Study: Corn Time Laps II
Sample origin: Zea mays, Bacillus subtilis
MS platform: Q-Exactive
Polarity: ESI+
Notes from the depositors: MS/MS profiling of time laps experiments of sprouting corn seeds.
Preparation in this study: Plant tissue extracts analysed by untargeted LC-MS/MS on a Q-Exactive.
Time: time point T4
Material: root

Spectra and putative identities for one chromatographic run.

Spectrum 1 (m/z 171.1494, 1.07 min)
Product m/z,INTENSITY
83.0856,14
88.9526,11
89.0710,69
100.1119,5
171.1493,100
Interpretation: C9H19N2O+; most likely C9H18N2O as [M+H]+. No structure assigned.
Candidates for C9H18N2O [M+H]+, with the chance of each: 2-amino-N-cyclohexylpropanamide, CC(N)C(=O)NC1CCCCC1 (0.04); 2-(methylamino)-N-(1-methylcyclopentyl)acetamide, CNCC(=O)NC1(C)CCCC1 (0.04); 1-Cyclohexyl-3-ethylurea, CCNC(=O)NC1CCCCC1 (0.04); other (0.88)
Peak assignments: 83.0856 = C6H11+; 89.0710 = C3H9N2O+; 100.1119 = C6H14N+; 171.1493 = C9H19N2O+ (precursor)

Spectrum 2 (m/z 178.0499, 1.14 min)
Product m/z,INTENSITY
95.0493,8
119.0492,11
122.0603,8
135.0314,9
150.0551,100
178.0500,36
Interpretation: The ion is C9H8NO3+.
Peak assignments: 95.0493 = C6H7O+; 119.0492 = C8H7O+; 122.0603 = C7H8NO+; 150.0551 = C8H8NO2+; 178.0500 = C9H8NO3+ (precursor)

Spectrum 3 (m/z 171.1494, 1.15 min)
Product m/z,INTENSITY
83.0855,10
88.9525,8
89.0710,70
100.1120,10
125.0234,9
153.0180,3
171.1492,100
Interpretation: C9H19N2O+; most likely C9H18N2O as [M+H]+. No structure assigned.
Candidates for C9H18N2O [M+H]+, with the chance of each: 2-amino-N-cyclohexylpropanamide, CC(N)C(=O)NC1CCCCC1 (0.04); 2-(methylamino)-N-(1-methylcyclopentyl)acetamide, CNCC(=O)NC1(C)CCCC1 (0.04); 1-Cyclohexyl-3-ethylurea, CCNC(=O)NC1CCCCC1 (0.04); other (0.88)
Peak assignments: 83.0855 = C6H11+; 89.0710 = C3H9N2O+; 100.1120 = C6H14N+; 171.1492 = C9H19N2O+ (precursor)

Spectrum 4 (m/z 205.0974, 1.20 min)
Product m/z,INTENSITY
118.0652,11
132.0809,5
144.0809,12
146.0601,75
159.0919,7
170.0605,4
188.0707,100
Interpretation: Neutral formula C11H12N2O2 ([M+H]+); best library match Tryptophan, SMILES NC(Cc1c[nH]c2ccccc12)C(=O)O. Could also be O=C(O)CNCc1c[nH]c2ccccc12. Compound class: Organoheterocyclic compounds > Indoles and derivatives.
Peak assignments: 118.0652 = C8H8N+; 132.0809 = C9H10N+; 144.0809 = C10H10N+; 146.0601 = C9H8NO+; 159.0919 = C10H11N2+; 170.0605 = C11H8NO+; 188.0707 = C11H10NO2+

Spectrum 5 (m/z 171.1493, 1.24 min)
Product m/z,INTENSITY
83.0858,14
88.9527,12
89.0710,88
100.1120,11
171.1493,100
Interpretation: C9H19N2O+; most likely C9H18N2O as [M+H]+. No structure assigned.
Candidates for C9H18N2O [M+H]+, with the chance of each: 2-amino-N-cyclohexylpropanamide, CC(N)C(=O)NC1CCCCC1 (0.04); 2-(methylamino)-N-(1-methylcyclopentyl)acetamide, CNCC(=O)NC1(C)CCCC1 (0.04); 1-Cyclohexyl-3-ethylurea, CCNC(=O)NC1CCCCC1 (0.04); other (0.88)
Peak assignments: 83.0858 = C6H11+; 89.0710 = C3H9N2O+; 100.1120 = C6H14N+; 171.1493 = C9H19N2O+ (precursor)

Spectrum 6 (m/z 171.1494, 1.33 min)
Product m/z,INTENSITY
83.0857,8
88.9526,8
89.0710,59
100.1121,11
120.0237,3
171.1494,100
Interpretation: C9H19N2O+; most likely C9H18N2O as [M+H]+. No structure assigned.
Candidates for C9H18N2O [M+H]+, with the chance of each: 2-amino-N-cyclohexylpropanamide, CC(N)C(=O)NC1CCCCC1 (0.04); 2-(methylamino)-N-(1-methylcyclopentyl)acetamide, CNCC(=O)NC1(C)CCCC1 (0.04); 1-Cyclohexyl-3-ethylurea, CCNC(=O)NC1CCCCC1 (0.04); other (0.88)
Peak assignments: 83.0857 = C6H11+; 89.0710 = C3H9N2O+; 100.1121 = C6H14N+; 171.1494 = C9H19N2O+ (precursor)

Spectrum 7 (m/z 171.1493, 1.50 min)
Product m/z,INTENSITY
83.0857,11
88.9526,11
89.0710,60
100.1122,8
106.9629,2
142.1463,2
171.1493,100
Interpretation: C9H19N2O+; most likely C9H18N2O as [M+H]+. No structure assigned.
Candidates for C9H18N2O [M+H]+, with the chance of each: 2-amino-N-cyclohexylpropanamide, CC(N)C(=O)NC1CCCCC1 (0.04); 2-(methylamino)-N-(1-methylcyclopentyl)acetamide, CNCC(=O)NC1(C)CCCC1 (0.04); 1-Cyclohexyl-3-ethylurea, CCNC(=O)NC1CCCCC1 (0.04); other (0.88)
Peak assignments: 83.0857 = C6H11+; 89.0710 = C3H9N2O+; 100.1122 = C6H14N+; 171.1493 = C9H19N2O+ (precursor)

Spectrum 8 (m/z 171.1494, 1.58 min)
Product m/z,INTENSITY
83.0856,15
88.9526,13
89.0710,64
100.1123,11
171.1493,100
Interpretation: C9H19N2O+; most likely C9H18N2O as [M+H]+. No structure assigned.
Candidates for C9H18N2O [M+H]+, with the chance of each: 2-amino-N-cyclohexylpropanamide, CC(N)C(=O)NC1CCCCC1 (0.04); 2-(methylamino)-N-(1-methylcyclopentyl)acetamide, CNCC(=O)NC1(C)CCCC1 (0.04); 1-Cyclohexyl-3-ethylurea, CCNC(=O)NC1CCCCC1 (0.04); other (0.88)
Peak assignments: 83.0856 = C6H11+; 89.0710 = C3H9N2O+; 100.1123 = C6H14N+; 171.1493 = C9H19N2O+ (precursor)

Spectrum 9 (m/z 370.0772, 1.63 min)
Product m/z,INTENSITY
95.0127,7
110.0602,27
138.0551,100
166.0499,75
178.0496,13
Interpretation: The ion is C15H16NO10+.
Peak assignments: 95.0127 = C5H3O2+; 110.0602 = C6H8NO+; 138.0551 = C7H8NO2+; 166.0499 = C8H8NO3+; 178.0496 = C9H8NO3+

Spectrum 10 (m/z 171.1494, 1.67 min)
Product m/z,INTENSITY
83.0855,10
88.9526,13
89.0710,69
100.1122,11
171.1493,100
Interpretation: C9H19N2O+; most likely C9H18N2O as [M+H]+. No structure assigned.
Candidates for C9H18N2O [M+H]+, with the chance of each: 2-amino-N-cyclohexylpropanamide, CC(N)C(=O)NC1CCCCC1 (0.04); 2-(methylamino)-N-(1-methylcyclopentyl)acetamide, CNCC(=O)NC1(C)CCCC1 (0.04); 1-Cyclohexyl-3-ethylurea, CCNC(=O)NC1CCCCC1 (0.04); other (0.88)
Peak assignments: 83.0855 = C6H11+; 89.0710 = C3H9N2O+; 100.1122 = C6H14N+; 171.1493 = C9H19N2O+ (precursor)

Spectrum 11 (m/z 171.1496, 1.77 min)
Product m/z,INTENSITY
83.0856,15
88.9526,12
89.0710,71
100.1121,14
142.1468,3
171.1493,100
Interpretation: C9H19N2O+; most likely C9H18N2O as [M+H]+. No structure assigned.
Candidates for C9H18N2O [M+H]+, with the chance of each: 2-amino-N-cyclohexylpropanamide, CC(N)C(=O)NC1CCCCC1 (0.04); 2-(methylamino)-N-(1-methylcyclopentyl)acetamide, CNCC(=O)NC1(C)CCCC1 (0.04); 1-Cyclohexyl-3-ethylurea, CCNC(=O)NC1CCCCC1 (0.04); other (0.88)
Peak assignments: 83.0856 = C6H11+; 89.0710 = C3H9N2O+; 100.1121 = C6H14N+; 171.1493 = C9H19N2O+ (precursor)

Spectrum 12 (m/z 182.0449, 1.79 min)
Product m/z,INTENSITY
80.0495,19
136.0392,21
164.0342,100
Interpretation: C8H8NO4+; most likely C8H7NO4 as [M+H]+. No structure assigned.
Candidates for C8H7NO4 [M+H]+, with the chance of each: 4-aminophthalic acid, Nc1ccc(C(=O)O)c(C(=O)O)c1 (0.15); DIBOA, O=C1C(O)Oc2ccccc2N1O (0.14); other (0.71)
Peak assignments: 80.0495 = C5H6N+; 136.0392 = C7H6NO2+; 164.0342 = C8H6NO3+

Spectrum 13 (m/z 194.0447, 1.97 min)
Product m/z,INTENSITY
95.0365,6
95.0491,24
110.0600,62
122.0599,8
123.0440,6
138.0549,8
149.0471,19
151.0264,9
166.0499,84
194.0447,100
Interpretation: The ion is C9H8NO4+. May be an in-source fragment.
Peak assignments: 95.0491 = C6H7O+; 110.0600 = C6H8NO+; 122.0599 = C7H8NO+; 123.0440 = C7H7O2+; 138.0549 = C7H8NO2+; 149.0471 = C8H7NO2+•; 151.0264 = C7H5NO3+•; 166.0499 = C8H8NO3+; 194.0447 = C9H8NO4+ (precursor)

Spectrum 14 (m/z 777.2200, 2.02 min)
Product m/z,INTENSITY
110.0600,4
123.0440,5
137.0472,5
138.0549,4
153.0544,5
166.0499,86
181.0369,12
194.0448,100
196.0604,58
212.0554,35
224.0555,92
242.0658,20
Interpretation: Not annotated.

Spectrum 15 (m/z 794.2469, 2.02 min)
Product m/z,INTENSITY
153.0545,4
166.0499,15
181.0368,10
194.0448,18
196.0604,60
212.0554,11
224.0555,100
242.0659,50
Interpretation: Unknown.

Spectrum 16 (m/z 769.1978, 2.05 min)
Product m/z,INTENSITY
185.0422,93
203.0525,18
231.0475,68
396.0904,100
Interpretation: No confident match or formula.

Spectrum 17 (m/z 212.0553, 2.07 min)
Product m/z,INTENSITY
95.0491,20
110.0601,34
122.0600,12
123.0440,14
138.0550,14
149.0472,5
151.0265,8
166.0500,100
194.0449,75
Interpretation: The ion is C9H10NO5+. Class: Benzoxazines.
Peak assignments: 95.0491 = C6H7O+; 110.0601 = C6H8NO+; 122.0600 = C7H8NO+; 123.0440 = C7H7O2+; 138.0550 = C7H8NO2+; 166.0500 = C8H8NO3+; 194.0449 = C9H8NO4+

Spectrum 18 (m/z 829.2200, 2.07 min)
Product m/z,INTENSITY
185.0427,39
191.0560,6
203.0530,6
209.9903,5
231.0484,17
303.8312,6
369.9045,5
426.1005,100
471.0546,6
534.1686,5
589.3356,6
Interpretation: Not annotated.

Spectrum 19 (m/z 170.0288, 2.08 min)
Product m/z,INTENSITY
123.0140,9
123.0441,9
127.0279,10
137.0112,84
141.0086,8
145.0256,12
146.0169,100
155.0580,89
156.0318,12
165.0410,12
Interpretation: No confident match or formula.

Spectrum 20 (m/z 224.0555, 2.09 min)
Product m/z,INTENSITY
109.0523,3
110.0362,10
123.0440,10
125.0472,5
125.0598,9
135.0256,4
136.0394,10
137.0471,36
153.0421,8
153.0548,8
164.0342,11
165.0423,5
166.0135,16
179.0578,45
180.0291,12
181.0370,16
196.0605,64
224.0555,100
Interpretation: The ion is C10H10NO5+.
Peak assignments: 110.0362 = C6H6O2+•; 123.0440 = C7H7O2+; 125.0598 = C7H9O2+; 136.0394 = C7H6NO2+; 137.0471 = C7H7NO2+•; 153.0421 = C7H7NO3+•; 153.0548 = C8H9O3+; 164.0342 = C8H6NO3+; 166.0135 = C7H4NO4+; 179.0578 = C9H9NO3+•; 180.0291 = C8H6NO4+; 181.0370 = C8H7NO4+•; 196.0605 = C9H10NO4+; 224.0555 = C10H10NO5+ (precursor)

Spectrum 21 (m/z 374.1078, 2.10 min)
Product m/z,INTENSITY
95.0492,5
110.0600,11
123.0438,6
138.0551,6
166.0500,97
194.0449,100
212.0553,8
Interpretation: Level 3: C15H19NO10 | [M+H]+ | DIMBOA + O-Hex or isomer | COc1ccc2c(c1)OC(OC1OC(CO)C(O)C(O)C1O)C(=O)N2O. (Organooxygen compounds).
Peak assignments: 95.0492 = C6H7O+; 110.0600 = C6H8NO+; 138.0551 = C7H8NO2+; 166.0500 = C8H8NO3+; 194.0449 = C9H8NO4+; 212.0553 = C9H10NO5+

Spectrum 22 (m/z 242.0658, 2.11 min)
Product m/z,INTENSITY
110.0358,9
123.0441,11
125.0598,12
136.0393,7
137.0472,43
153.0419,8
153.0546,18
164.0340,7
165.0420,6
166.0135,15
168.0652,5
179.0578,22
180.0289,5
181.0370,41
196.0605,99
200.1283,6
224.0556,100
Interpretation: C10H12NO6+; most likely C10H11NO6 as [M+H]+. No structure assigned.
Candidates for C10H11NO6 [M+H]+, with the chance of each: 2,4-Dihydroxy-7,8-dimethoxy-2H-1,4-benzoxazin-3(4H)-one, COc1ccc2c(c1OC)OC(O)C(=O)N2O (0.15); 2,4-Dihydroxy-6,7-dimethoxy-2H-1,4-benzoxazin-3(4H)-one, COc1cc2c(cc1OC)N(O)C(=O)C(O)O2 (0.08); COc1cc(CC(=O)O)c([N+](=O)[O-])cc1OC (0.04); other (0.73)
Peak assignments: 123.0441 = C7H7O2+; 125.0598 = C7H9O2+; 136.0393 = C7H6NO2+; 137.0472 = C7H7NO2+•; 153.0546 = C8H9O3+; 164.0340 = C8H6NO3+; 166.0135 = C7H4NO4+; 168.0652 = C8H10NO3+; 179.0578 = C9H9NO3+•; 180.0289 = C8H6NO4+; 181.0370 = C8H7NO4+•; 196.0605 = C9H10NO4+; 224.0556 = C10H10NO5+

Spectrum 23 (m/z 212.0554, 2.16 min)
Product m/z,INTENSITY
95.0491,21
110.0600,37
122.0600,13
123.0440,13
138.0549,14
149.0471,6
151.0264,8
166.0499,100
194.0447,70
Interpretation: The ion is C9H10NO5+. Class: Benzoxazines.
Peak assignments: 95.0491 = C6H7O+; 110.0600 = C6H8NO+; 122.0600 = C7H8NO+; 123.0440 = C7H7O2+; 138.0549 = C7H8NO2+; 166.0499 = C8H8NO3+; 194.0447 = C9H8NO4+

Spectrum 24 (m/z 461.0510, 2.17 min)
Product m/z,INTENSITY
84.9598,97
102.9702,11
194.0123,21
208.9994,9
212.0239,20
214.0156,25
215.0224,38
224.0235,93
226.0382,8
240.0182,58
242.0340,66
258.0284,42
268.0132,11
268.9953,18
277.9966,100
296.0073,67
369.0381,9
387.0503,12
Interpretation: No confident match or formula.

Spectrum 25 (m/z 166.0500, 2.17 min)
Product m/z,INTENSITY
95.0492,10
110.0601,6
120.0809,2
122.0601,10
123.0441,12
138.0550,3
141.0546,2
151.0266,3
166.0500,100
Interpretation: C8H7NO3, [M+H]+: Coixol or an isomer (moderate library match). COc1ccc2[nH]c(=O)oc2c1 May be an in-source fragment of 23.
Peak assignments: 95.0492 = C6H7O+; 110.0601 = C6H8NO+; 122.0601 = C7H8NO+; 123.0441 = C7H7O2+; 138.0550 = C7H8NO2+; 151.0266 = C7H5NO3+•; 166.0500 = C8H8NO3+ (precursor)

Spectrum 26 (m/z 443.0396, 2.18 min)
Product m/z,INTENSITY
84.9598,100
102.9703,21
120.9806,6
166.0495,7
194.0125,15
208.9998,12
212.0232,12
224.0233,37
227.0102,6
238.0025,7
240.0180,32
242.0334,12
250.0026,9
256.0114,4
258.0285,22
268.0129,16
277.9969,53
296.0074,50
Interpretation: Not annotated.

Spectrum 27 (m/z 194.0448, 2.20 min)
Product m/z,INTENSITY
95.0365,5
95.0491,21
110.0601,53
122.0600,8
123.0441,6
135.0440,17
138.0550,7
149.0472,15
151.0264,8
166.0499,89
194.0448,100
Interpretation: The ion is C9H8NO4+.
Peak assignments: 95.0491 = C6H7O+; 110.0601 = C6H8NO+; 122.0600 = C7H8NO+; 123.0441 = C7H7O2+; 135.0440 = C8H7O2+; 138.0550 = C7H8NO2+; 149.0472 = C8H7NO2+•; 166.0499 = C8H8NO3+; 194.0448 = C9H8NO4+ (precursor)

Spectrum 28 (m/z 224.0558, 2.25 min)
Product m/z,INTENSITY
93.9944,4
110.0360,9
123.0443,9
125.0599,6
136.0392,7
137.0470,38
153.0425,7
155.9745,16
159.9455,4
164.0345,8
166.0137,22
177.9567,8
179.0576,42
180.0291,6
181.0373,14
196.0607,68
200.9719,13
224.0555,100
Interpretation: Tentative composition C10H10NO5+.
Candidates for C10H11NO6 [M+H-H2O]+, with the chance of each: COc1cc(CC(=O)O)c([N+](=O)[O-])cc1OC (0.09); 2,4-Dihydroxy-7,8-dimethoxy-2H-1,4-benzoxazin-3(4H)-one, COc1ccc2c(c1OC)OC(O)C(=O)N2O (0.09); other (0.82)
Peak assignments: 110.0360 = C6H6O2+•; 123.0443 = C7H7O2+; 125.0599 = C7H9O2+; 136.0392 = C7H6NO2+; 137.0470 = C7H7NO2+•; 153.0425 = C7H7NO3+•; 164.0345 = C8H6NO3+; 166.0137 = C7H4NO4+; 179.0576 = C9H9NO3+•; 180.0291 = C8H6NO4+; 181.0373 = C8H7NO4+•; 196.0607 = C9H10NO4+; 224.0555 = C10H10NO5+ (precursor)

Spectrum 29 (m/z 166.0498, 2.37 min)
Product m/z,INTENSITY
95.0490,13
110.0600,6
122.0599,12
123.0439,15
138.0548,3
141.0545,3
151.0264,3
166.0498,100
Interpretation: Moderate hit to Coixol, c1(OC)ccc2[nH]c(=O)oc2c1; C8H7NO3 as [M+H]+. The formula is firmer than the structure.
Peak assignments: 95.0490 = C6H7O+; 110.0600 = C6H8NO+; 122.0599 = C7H8NO+; 123.0439 = C7H7O2+; 138.0548 = C7H8NO2+; 151.0264 = C7H5NO3+•; 166.0498 = C8H8NO3+ (precursor)
